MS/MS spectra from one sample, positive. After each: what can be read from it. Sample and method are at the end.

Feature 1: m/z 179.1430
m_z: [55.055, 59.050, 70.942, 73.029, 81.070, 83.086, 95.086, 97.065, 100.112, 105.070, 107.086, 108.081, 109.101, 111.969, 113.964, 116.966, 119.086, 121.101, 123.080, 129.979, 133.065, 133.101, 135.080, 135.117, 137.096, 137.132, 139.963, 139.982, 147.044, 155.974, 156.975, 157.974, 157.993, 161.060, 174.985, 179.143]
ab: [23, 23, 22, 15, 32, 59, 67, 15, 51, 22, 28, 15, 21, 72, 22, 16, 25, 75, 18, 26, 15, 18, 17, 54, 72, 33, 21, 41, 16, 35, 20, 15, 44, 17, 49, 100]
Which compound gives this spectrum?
The ion is C12H19O+. (p = 0.99). Observed at 7.6 min.
Fragment ions: 55.055: C4H7+ | 59.050: C3H7O+ | 81.070: C6H9+ | 83.086: C6H11+ | 95.086: C7H11+ | 97.065: C6H9O+ | 105.070: C8H9+ | 107.086: C8H11+ | 109.101: C8H13+ | 119.086: C9H11+ | 121.101: C9H13+ | 123.080: C8H11O+ | 133.101: C10H13+ | 135.080: C9H11O+ | 135.117: C10H15+ | 137.096: C9H13O+ | 137.132: C10H17+ | 179.143: precursor

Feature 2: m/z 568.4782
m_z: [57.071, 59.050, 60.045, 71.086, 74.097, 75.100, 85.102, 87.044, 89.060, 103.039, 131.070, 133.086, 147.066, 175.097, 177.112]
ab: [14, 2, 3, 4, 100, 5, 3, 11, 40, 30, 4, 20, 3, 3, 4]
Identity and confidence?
The ion is C30H66NO8+. Likely class: Organooxygen compounds. (p = 0.97). Observed at 9.5 min.
Fragment ions: 57.071: C4H9+ | 71.086: C5H11+ | 87.044: C4H7O2+ | 103.039: C4H7O3+ | 131.070: C6H11O3+

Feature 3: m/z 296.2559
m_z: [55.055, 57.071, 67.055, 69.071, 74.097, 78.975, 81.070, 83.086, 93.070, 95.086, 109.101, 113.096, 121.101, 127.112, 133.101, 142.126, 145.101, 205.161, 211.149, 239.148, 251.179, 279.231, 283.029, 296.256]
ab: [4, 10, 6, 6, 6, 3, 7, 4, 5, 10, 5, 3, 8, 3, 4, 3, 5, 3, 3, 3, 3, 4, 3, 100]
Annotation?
The ion is C16H35NNaO2+. Another ion of the same compound would help confirm this. (p = 0.97). Observed at 6.9 min.
Fragment ions: 55.055: C4H7+ | 57.071: C4H9+ | 67.055: C5H7+ | 69.071: C5H9+ | 74.097: C4H12N+ | 81.070: C6H9+ | 83.086: C6H11+ | 93.070: C7H9+ | 95.086: C7H11+ | 109.101: C8H13+ | 113.096: C7H13O+ | 121.101: C9H13+ | 127.112: C8H15O+ | 279.231: C16H32NaO2+ | 296.256: precursor

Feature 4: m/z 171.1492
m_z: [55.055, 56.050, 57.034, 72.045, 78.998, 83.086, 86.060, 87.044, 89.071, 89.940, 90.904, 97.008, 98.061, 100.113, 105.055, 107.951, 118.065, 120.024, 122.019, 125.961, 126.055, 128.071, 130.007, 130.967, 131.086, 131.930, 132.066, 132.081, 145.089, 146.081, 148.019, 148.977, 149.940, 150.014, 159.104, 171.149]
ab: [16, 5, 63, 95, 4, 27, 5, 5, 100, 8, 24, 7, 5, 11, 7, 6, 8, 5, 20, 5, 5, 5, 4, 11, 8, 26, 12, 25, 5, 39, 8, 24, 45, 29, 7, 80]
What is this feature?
Likely formula C9H18N2O ([M+H]+, ion C9H19N2O+). (p = 0.95). Observed at 7.0 min.
Fragment ions: 55.055: C4H7+ | 56.050: C3H6N+ | 57.034: C3H5O+ | 72.045: C3H6NO+ | 83.086: C6H11+ | 86.060: C4H8NO+ | 89.071: C3H9N2O+ | 98.061: C5H8NO+ | 100.113: C6H14N+ | 171.149: precursor

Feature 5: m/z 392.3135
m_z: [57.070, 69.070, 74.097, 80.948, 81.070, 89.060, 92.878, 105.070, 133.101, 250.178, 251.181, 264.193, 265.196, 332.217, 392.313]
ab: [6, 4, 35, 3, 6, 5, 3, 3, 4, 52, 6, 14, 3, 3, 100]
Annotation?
The ion is C22H43NNaO3+. Another ion of the same compound would help confirm this. (p = 0.98). Observed at 9.3 min.
Fragment ions: 57.070: C4H9+ | 69.070: C5H9+ | 74.097: C4H12N+ | 81.070: C6H9+ | 105.070: C8H9+ | 133.101: C10H13+ | 250.178: C13H25NNaO2+ | 264.193: C14H27NNaO2+ | 392.313: precursor

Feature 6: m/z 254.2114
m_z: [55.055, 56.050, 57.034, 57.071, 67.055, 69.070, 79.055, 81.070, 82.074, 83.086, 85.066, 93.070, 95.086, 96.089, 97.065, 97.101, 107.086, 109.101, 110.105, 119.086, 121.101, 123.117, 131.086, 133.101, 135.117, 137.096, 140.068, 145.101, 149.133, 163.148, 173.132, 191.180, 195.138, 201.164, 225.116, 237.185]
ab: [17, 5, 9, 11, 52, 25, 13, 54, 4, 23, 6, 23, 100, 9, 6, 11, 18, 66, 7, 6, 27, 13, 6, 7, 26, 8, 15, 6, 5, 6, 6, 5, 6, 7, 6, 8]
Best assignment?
The ion is C15H28NO2+. (p = 1.00). Observed at 7.3 min.
Fragment ions: 55.055: C4H7+ | 57.034: C3H5O+ | 57.071: C4H9+ | 67.055: C5H7+ | 69.070: C5H9+ | 79.055: C6H7+ | 81.070: C6H9+ | 83.086: C6H11+ | 85.066: C5H9O+ | 93.070: C7H9+ | 95.086: C7H11+ | 97.065: C6H9O+ | 97.101: C7H13+ | 107.086: C8H11+ | 109.101: C8H13+ | 119.086: C9H11+ | 121.101: C9H13+ | 123.117: C9H15+ | 131.086: C10H11+ | 133.101: C10H13+ | 135.117: C10H15+ | 137.096: C9H13O+ | 149.133: C11H17+ | 163.148: C12H19+ | 173.132: C13H17+ | 191.180: C14H23+ | 195.138: C12H19O2+ | 201.164: C15H21+ | 237.185: C15H25O2+

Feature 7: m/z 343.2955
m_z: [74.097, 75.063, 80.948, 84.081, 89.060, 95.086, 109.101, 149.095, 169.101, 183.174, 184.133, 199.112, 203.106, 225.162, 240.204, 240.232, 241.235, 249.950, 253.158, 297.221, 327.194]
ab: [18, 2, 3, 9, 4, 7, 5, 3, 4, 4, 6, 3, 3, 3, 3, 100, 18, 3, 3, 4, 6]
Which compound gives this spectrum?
The ion is C19H39N2O3+. Likely class: Carboxylic acids and derivatives. (p = 1.00). Observed at 6.6 min.
Fragment ions: 74.097: C4H12N+ | 84.081: C5H10N+ | 95.086: C7H11+ | 109.101: C8H13+ | 184.133: C10H18NO2+ | 240.232: C15H30NO+

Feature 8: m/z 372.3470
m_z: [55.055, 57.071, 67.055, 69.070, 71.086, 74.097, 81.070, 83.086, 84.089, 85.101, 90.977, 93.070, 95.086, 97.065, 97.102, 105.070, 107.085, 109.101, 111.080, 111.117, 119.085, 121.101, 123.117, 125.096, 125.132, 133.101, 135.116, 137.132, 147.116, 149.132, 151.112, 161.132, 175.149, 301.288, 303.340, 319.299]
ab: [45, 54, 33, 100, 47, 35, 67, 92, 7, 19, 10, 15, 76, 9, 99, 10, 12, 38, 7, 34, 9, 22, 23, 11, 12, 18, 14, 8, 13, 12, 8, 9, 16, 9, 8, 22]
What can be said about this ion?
The ion is C22H46NO3+. (p = 0.99). Observed at 9.2 min.
Fragment ions: 55.055: C4H7+ | 57.071: C4H9+ | 67.055: C5H7+ | 69.070: C5H9+ | 71.086: C5H11+ | 81.070: C6H9+ | 83.086: C6H11+ | 85.101: C6H13+ | 93.070: C7H9+ | 95.086: C7H11+ | 97.065: C6H9O+ | 97.102: C7H13+ | 105.070: C8H9+ | 107.085: C8H11+ | 109.101: C8H13+ | 111.080: C7H11O+ | 111.117: C8H15+ | 119.085: C9H11+ | 121.101: C9H13+ | 123.117: C9H15+ | 125.096: C8H13O+ | 125.132: C9H17+ | 133.101: C10H13+ | 135.116: C10H15+ | 137.132: C10H17+ | 147.116: C11H15+ | 149.132: C11H17+ | 151.112: C10H15O+ | 175.149: C13H19+

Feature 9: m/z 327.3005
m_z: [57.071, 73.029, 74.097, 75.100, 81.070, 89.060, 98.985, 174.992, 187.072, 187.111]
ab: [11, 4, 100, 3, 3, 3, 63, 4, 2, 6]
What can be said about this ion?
The ion is C19H39N2O2+. (p = 0.99). Observed at 7.2 min.
Fragment ions: 57.071: C4H9+ | 74.097: C4H12N+

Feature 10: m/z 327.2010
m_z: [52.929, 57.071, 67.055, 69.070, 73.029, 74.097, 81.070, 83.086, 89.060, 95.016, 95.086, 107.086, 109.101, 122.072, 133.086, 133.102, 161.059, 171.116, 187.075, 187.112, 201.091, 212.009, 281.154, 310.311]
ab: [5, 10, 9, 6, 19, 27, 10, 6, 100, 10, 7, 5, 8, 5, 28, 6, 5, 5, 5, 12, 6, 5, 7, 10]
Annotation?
[M+H]+ of C14H30O8: heptaethylene glycol, OCCOCCOCCOCCOCCOCCOCCO. Likely class: Organooxygen compounds. (p = 0.95). Observed at 9.5 min.
Fragment ions: 57.071: C4H9+ | 67.055: C5H7+ | 69.070: C5H9+ | 73.029: C3H5O2+ | 81.070: C6H9+ | 83.086: C6H11+ | 89.060: C4H9O2+ (*CCOCCO) | 95.086: C7H11+ | 107.086: C8H11+ | 109.101: C8H13+ | 133.086: C6H13O3+ (*CCOCCOCCO) | 133.102: C10H13+ | 161.059: C10H9O2+ | 171.116: C13H15+
Structure candidates for C14H30O8 [M+H]+, most likely first: heptaethylene glycol, OCCOCCOCCOCCOCCOCCOCCO: 0.95 | other: 0.05

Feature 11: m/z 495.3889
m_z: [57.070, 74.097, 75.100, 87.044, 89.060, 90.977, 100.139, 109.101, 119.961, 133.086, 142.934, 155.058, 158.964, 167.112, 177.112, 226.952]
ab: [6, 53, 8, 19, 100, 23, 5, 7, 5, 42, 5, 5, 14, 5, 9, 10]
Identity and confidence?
The ion is C26H55O8+. Another ion of the same compound would help confirm this. (p = 0.90). Observed at 9.5 min.
Fragment ions: 57.070: C4H9+ | 87.044: C4H7O2+ | 89.060: C4H9O2+ | 109.101: C8H13+ | 133.086: C6H13O3+ | 177.112: C8H17O4+

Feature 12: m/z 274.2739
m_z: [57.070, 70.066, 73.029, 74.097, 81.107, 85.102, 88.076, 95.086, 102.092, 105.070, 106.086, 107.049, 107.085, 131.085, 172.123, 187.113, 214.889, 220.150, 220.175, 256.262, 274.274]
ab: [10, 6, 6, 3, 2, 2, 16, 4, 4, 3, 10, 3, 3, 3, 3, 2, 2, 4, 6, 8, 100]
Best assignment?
Tentative: Lauryldiethanolamine (C16H35NO2, [M+H]+), N(CCO)(CCO)CCCCCCCCCCCC, or a close isomer. Chain, branch and double-bond positions are not determined. Observed at 7.9 min.
Fragment ions: 57.070: C4H9+ | 70.066: C4H8N+ | 85.102: C6H13+ | 88.076: C4H10NO+ | 102.092: C5H12NO+ | 106.086: C4H12NO2+ | 274.274: precursor

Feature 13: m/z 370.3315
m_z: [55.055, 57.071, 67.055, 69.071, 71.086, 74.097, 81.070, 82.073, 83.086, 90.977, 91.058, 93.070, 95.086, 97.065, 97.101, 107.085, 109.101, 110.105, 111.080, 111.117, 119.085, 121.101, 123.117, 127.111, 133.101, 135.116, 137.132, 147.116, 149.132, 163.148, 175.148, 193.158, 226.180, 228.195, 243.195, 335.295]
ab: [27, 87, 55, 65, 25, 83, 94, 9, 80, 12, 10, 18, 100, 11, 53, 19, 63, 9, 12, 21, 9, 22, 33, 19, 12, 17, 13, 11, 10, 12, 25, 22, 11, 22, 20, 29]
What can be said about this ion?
The ion is C22H44NO3+. (p = 1.00). Observed at 9.3 min.
Fragment ions: 55.055: C4H7+ | 57.071: C4H9+ | 67.055: C5H7+ | 69.071: C5H9+ | 71.086: C5H11+ | 81.070: C6H9+ | 83.086: C6H11+ | 93.070: C7H9+ | 95.086: C7H11+ | 97.065: C6H9O+ | 97.101: C7H13+ | 107.085: C8H11+ | 109.101: C8H13+ | 111.080: C7H11O+ | 111.117: C8H15+ | 119.085: C9H11+ | 121.101: C9H13+ | 123.117: C9H15+ | 127.111: C8H15O+ | 133.101: C10H13+ | 137.132: C10H17+ | 147.116: C11H15+ | 163.148: C12H19+ | 175.148: C13H19+ | 335.295: C22H39O2+

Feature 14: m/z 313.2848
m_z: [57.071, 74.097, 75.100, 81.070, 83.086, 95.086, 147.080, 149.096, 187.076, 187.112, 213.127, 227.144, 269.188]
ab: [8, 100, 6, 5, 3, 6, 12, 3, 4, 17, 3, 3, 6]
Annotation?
The ion is C18H37N2O2+. Another ion of the same compound would help confirm this. (p = 0.97). Observed at 6.5 min.
Fragment ions: 57.071: C4H9+ | 74.097: C4H12N+ | 81.070: C6H9+ | 95.086: C7H11+ | 147.080: C10H11O+

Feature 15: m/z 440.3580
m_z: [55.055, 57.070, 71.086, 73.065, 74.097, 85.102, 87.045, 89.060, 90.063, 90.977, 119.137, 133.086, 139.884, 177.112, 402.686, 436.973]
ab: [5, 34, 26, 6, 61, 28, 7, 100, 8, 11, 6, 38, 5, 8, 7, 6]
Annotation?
The ion is C22H50NO7+. Likely class: Organooxygen compounds. (p = 1.00). Observed at 8.9 min.
Fragment ions: 55.055: C4H7+ | 57.070: C4H9+ | 71.086: C5H11+ | 73.065: C4H9O+ | 85.102: C6H13+ | 87.045: C4H7O2+ | 89.060: C4H9O2+ | 133.086: C6H13O3+ | 177.112: C8H17O4+

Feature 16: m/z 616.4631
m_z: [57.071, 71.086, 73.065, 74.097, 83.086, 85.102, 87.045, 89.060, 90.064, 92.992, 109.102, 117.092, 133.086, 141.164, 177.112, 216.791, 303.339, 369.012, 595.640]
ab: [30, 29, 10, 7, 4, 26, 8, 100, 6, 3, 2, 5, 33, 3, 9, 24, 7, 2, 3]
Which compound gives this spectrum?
Likely formula C30H62O11 ([M+NH4]+, ion C30H66NO11+). Likely class: Organooxygen compounds. (p = 0.96). Observed at 8.8 min.
Fragment ions: 57.071: C4H9+ | 71.086: C5H11+ | 73.065: C4H9O+ | 85.102: C6H13+ | 87.045: C4H7O2+ | 89.060: C4H9O2+ | 117.092: C6H13O2+ | 133.086: C6H13O3+ | 177.112: C8H17O4+
Structure candidates for C30H62O11 [M+NH4]+, most likely first: CCCCCCCCCCOCCOCCOCCOCCOCCOCCOCCOCCOCCOCCO: 0.46 | other: 0.54

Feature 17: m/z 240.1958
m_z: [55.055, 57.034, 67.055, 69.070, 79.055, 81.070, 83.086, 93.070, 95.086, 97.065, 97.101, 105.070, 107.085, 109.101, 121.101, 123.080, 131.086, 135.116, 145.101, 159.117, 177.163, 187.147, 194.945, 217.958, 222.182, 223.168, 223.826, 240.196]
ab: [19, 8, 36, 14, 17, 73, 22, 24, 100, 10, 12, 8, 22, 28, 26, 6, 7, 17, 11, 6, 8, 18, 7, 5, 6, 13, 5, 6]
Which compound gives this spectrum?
The ion is C14H26NO2+. (p = 0.99). Observed at 6.4 min.
Fragment ions: 55.055: C4H7+ | 57.034: C3H5O+ | 67.055: C5H7+ | 69.070: C5H9+ | 79.055: C6H7+ | 81.070: C6H9+ | 83.086: C6H11+ | 93.070: C7H9+ | 95.086: C7H11+ | 97.065: C6H9O+ | 97.101: C7H13+ | 105.070: C8H9+ | 107.085: C8H11+ | 109.101: C8H13+ | 121.101: C9H13+ | 123.080: C8H11O+ | 131.086: C10H11+ | 145.101: C11H13+ | 159.117: C12H15+ | 240.196: precursor

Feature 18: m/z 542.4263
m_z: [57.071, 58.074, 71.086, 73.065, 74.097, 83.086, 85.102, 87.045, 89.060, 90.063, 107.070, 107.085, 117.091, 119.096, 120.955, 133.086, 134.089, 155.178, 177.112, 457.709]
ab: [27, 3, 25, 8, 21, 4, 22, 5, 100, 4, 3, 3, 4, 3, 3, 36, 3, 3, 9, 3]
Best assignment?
The ion is C27H60NO9+. Likely class: Organooxygen compounds. (p = 1.00). Observed at 9.3 min.
Fragment ions: 57.071: C4H9+ | 71.086: C5H11+ | 73.065: C4H9O+ | 83.086: C6H11+ | 85.102: C6H13+ | 87.045: C4H7O2+ | 89.060: C4H9O2+ | 117.091: C6H13O2+ | 133.086: C6H13O3+

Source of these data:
Mass spectrometer: Q Exactive HF
Run type: blank
Study: Tuebingen Forest Soil Meta-Metabolome
